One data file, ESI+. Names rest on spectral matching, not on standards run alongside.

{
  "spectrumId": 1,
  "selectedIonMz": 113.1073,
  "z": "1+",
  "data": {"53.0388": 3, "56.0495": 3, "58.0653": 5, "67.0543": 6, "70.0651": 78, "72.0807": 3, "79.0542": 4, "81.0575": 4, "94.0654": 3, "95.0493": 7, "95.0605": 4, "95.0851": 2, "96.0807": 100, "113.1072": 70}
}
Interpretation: Ion formula C6H13N2+; adduct and structure open. Confidence 1.00. Eluted at 596 s. Collision energy 40.
Annotated peaks: m/z 58.0653 C3H8N+; m/z 67.0543 C5H7+; m/z 70.0651 C4H8N+; m/z 96.0807 C6H10N+; m/z 113.1072 C6H13N2+ (precursor)

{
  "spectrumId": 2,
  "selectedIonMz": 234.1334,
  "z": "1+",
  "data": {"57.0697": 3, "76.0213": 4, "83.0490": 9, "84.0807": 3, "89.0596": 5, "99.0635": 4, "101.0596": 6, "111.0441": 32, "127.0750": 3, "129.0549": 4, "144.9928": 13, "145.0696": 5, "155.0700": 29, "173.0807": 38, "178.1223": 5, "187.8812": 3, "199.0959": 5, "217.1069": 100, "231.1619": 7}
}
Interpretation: Ion formula C10H20NO5+; adduct and structure open. Confidence 1.00. Eluted at 596 s. Collision energy 40.
Annotated peaks: m/z 83.0490 C5H7O+; m/z 89.0596 C4H9O2+; m/z 101.0596 C5H9O2+; m/z 111.0441 C6H7O2+; m/z 155.0700 C8H11O3+; m/z 173.0807 C8H13O4+; m/z 199.0959 C10H15O4+; m/z 217.1069 C10H17O5+

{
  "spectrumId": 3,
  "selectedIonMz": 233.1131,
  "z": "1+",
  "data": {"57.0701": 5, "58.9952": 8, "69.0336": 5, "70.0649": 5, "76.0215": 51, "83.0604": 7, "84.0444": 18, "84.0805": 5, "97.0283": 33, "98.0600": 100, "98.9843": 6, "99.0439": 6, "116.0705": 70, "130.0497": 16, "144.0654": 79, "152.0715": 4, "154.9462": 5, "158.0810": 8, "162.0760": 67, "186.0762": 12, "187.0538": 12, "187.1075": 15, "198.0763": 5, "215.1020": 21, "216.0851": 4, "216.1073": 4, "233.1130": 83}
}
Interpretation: Ion C9H17N2O5+, likely [M+H]+ of C9H16N2O5; structure open. Confidence 0.99. Eluted at 596 s. Collision energy 40.
Annotated peaks: m/z 57.0701 C4H9+; m/z 69.0336 C4H5O+; m/z 70.0649 C4H8N+; m/z 83.0604 C4H7N2+; m/z 84.0444 C4H6NO+; m/z 84.0805 C5H10N+; m/z 97.0283 C5H5O2+; m/z 98.0600 C5H8NO+; m/z 99.0439 C5H7O2+; m/z 116.0705 C5H10NO2+; m/z 130.0497 C5H8NO3+; m/z 144.0654 C6H10NO3+; m/z 158.0810 C7H12NO3+; m/z 162.0760 C6H12NO4+; m/z 186.0762 C8H12NO4+; m/z 187.1075 C8H15N2O3+; m/z 198.0763 C9H12NO4+; m/z 215.1020 C9H15N2O4+; m/z 233.1130 C9H17N2O5+ (precursor)
Ranked candidates for C9H16N2O5 [M+H]+: 2-(3-aminopropanoylamino)hexanedioic acid, NCCC(=O)NC(CCCC(=O)O)C(=O)O: 0.13; not listed: 0.87

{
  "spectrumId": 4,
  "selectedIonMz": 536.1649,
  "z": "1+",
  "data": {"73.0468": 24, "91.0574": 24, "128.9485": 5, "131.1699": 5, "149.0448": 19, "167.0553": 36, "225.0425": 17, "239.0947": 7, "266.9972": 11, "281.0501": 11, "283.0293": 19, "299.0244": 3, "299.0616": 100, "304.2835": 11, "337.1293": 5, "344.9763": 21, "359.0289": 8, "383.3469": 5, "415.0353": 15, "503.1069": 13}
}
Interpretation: Not annotated. Eluted at 596 s. Collision energy 40.

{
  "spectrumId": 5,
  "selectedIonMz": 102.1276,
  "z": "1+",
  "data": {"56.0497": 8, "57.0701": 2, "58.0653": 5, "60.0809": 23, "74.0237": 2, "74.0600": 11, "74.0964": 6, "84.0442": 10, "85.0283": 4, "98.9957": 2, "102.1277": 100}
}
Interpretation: Ion formula C6H16N+; adduct and structure open. Likely class: Organonitrogen compounds. Confidence 1.00. Eluted at 597 s. Collision energy 40.
Annotated peaks: m/z 57.0701 C4H9+; m/z 58.0653 C3H8N+; m/z 60.0809 C3H10N+; m/z 74.0964 C4H12N+; m/z 102.1277 C6H16N+ (precursor)

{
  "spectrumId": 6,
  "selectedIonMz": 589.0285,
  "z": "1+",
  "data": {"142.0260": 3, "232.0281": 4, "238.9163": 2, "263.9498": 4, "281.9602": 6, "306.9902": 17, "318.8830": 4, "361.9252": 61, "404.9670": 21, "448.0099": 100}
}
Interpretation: Unknown. Eluted at 597 s. Collision energy 40.

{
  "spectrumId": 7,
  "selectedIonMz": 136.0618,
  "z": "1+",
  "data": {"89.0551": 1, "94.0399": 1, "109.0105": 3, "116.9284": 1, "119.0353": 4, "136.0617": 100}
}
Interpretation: Ion formula C5H6N5+; adduct and structure open. May be an in-source fragment. Confidence 1.00. Eluted at 598 s. Collision energy 40.
Annotated peaks: m/z 94.0399 C4H4N3+; m/z 119.0353 C5H3N4+; m/z 136.0617 C5H6N5+ (precursor)

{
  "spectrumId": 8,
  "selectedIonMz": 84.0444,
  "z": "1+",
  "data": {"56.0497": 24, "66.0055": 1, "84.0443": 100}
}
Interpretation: Ion formula C4H6NO+; adduct and structure open. May be an in-source fragment. Confidence 0.96. Eluted at 598 s. Collision energy 40.
Annotated peaks: m/z 56.0497 C3H6N+; m/z 84.0443 C4H6NO+ (precursor)

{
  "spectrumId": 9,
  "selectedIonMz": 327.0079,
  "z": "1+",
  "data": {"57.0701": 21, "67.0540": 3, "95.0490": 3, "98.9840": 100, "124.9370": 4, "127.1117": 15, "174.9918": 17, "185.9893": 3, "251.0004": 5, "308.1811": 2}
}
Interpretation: Ion formula C9H19Cl3O4P+; adduct and structure open. Likely class: Organic phosphoric acids and derivatives. Confidence 0.98. Eluted at 599 s. Collision energy 40.
Annotated peaks: m/z 57.0701 C4H9+; m/z 127.1117 C8H15O+
Ranked candidates for C9H18Cl3O4P [M+H]+: Tris(1-chloro-2-propyl)phosphate, CC(CCl)OP(=O)(OC(C)CCl)OC(C)CCl: 0.28; bis(1-chloropropan-2-yl) 2-chloropropyl phosphate, CC(Cl)COP(=O)(OC(C)CCl)OC(C)CCl: 0.05; Tris(2-chloropropyl) phosphate, CC(Cl)COP(=O)(OCC(C)Cl)OCC(C)Cl: 0.04; not listed: 0.63

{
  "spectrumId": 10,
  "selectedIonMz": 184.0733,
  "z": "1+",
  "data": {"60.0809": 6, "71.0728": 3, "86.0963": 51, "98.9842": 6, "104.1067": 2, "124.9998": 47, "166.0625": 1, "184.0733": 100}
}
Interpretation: Ion formula C5H15NO4P+; adduct and structure open. Confidence 1.00. Eluted at 600 s. Collision energy 40.
Annotated peaks: m/z 60.0809 C3H10N+; m/z 86.0963 C5H12N+; m/z 98.9842 H4O4P+; m/z 124.9998 C2H6O4P+; m/z 184.0733 C5H15NO4P+ (precursor)

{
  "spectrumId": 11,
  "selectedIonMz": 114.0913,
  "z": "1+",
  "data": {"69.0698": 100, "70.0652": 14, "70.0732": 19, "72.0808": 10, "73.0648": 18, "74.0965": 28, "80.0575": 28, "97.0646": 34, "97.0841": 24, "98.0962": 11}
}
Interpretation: Ion formula C6H12NO+; adduct and structure open. Confidence 1.00. Eluted at 601 s. Collision energy 40.
Annotated peaks: m/z 69.0698 C5H9+; m/z 70.0652 C4H8N+; m/z 72.0808 C4H10N+; m/z 73.0648 C4H9O+; m/z 97.0646 C6H9O+

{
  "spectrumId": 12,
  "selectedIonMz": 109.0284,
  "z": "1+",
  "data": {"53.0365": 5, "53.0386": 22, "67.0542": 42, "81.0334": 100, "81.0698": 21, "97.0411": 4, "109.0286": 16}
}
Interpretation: Ion formula C6H5O2+; adduct and structure open. Confidence 1.00. Eluted at 601 s. Collision energy 40.
Annotated peaks: m/z 53.0386 C4H5+; m/z 81.0334 C5H5O+; m/z 109.0286 C6H5O2+ (precursor)
Ranked candidates: 5-Hydroxymethyl-2-furancarboxaldehyde, O=Cc1ccc(CO)o1 as [M+H-H2O]+: 0.41; 1,4-benzoquinone, O=C1C=CC(=O)C=C1 as [M+H]+: 0.04; not listed: 0.55

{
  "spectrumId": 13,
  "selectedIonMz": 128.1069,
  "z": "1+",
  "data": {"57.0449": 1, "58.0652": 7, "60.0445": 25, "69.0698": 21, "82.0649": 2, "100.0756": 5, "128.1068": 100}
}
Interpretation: Ion formula C7H14NO+; adduct and structure open. Confidence 1.00. Eluted at 601 s. Collision energy 40.
Annotated peaks: m/z 58.0652 C3H8N+; m/z 60.0445 C2H6NO+; m/z 69.0698 C5H9+; m/z 82.0649 C5H8N+; m/z 100.0756 C5H10NO+; m/z 128.1068 C7H14NO+ (precursor)

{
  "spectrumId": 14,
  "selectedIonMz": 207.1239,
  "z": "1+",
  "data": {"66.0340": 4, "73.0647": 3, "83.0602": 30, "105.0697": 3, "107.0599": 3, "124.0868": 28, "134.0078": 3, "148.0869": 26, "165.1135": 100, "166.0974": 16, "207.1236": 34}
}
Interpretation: Ion C10H15N4O+, likely [M+H]+ of C10H14N4O; structure open. Confidence 0.81. Eluted at 602 s. Collision energy 40.
Annotated peaks: m/z 83.0602 C4H7N2+; m/z 124.0868 C6H10N3+; m/z 148.0869 C8H10N3+; m/z 165.1135 C8H13N4+; m/z 166.0974 C8H12N3O+; m/z 207.1236 C10H15N4O+ (precursor)

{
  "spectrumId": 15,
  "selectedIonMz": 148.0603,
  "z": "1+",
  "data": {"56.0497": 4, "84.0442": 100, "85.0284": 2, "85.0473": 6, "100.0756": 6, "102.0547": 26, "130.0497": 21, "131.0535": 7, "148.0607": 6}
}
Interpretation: C5H9NO4, seen as [M+H]+. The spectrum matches glutamic acid, NC(CCC(=O)O)C(=O)O (MSI level 2). Eluted at 602 s. Collision energy 40.
Annotated peaks: m/z 56.0497 C3H6N+; m/z 84.0442 C4H6NO+; m/z 85.0284 C4H5O2+; m/z 102.0547 C4H8NO2+; m/z 130.0497 C5H8NO3+; m/z 148.0607 C5H10NO4+ (precursor)

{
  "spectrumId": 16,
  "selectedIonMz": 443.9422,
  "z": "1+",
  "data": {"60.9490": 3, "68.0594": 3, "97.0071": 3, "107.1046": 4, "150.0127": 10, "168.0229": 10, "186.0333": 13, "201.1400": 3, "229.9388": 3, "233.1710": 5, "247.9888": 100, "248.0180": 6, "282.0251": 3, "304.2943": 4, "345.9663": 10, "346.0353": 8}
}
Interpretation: Not annotated. Eluted at 603 s. Collision energy 40.

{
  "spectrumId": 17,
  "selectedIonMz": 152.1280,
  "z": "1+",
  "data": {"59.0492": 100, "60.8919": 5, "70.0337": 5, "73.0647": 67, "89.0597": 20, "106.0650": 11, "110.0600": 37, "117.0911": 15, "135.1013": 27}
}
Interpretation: Ion C6H18NO3+, likely [M+NH4]+ of C6H14O3; structure open. Likely class: Organooxygen compounds. Confidence 0.97. Eluted at 604 s. Collision energy 40.
Annotated peaks: m/z 59.0492 C3H7O+; m/z 73.0647 C4H9O+; m/z 89.0597 C4H9O2+; m/z 117.0911 C6H13O2+; m/z 135.1013 C6H15O3+
Ranked candidates for C6H14O3 [M+NH4]+: 2-(2-Ethoxyethoxy)ethanol, CCOCCOCCO: 0.42; not listed: 0.58

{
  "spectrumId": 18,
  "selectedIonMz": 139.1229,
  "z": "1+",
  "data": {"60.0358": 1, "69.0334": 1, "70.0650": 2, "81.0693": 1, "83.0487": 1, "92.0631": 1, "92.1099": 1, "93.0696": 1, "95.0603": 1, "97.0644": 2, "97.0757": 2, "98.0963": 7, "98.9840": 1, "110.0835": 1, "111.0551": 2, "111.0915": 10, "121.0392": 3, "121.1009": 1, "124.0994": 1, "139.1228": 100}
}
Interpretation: Ion formula C8H15N2+; adduct and structure open. Confidence 1.00. Eluted at 604 s. Collision energy 40.
Annotated peaks: m/z 70.0650 C4H8N+; m/z 81.0693 C6H9+; m/z 93.0696 C7H9+; m/z 95.0603 C5H7N2+; m/z 97.0757 C5H9N2+; m/z 98.0963 C6H12N+; m/z 111.0915 C6H11N2+; m/z 139.1228 C8H15N2+ (precursor)

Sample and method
Mass spectrometer: Thermo Q Exactive HF-X Orbitrap
Method: data-dependent MS/MS, positive mode
Run type: pooled QC
This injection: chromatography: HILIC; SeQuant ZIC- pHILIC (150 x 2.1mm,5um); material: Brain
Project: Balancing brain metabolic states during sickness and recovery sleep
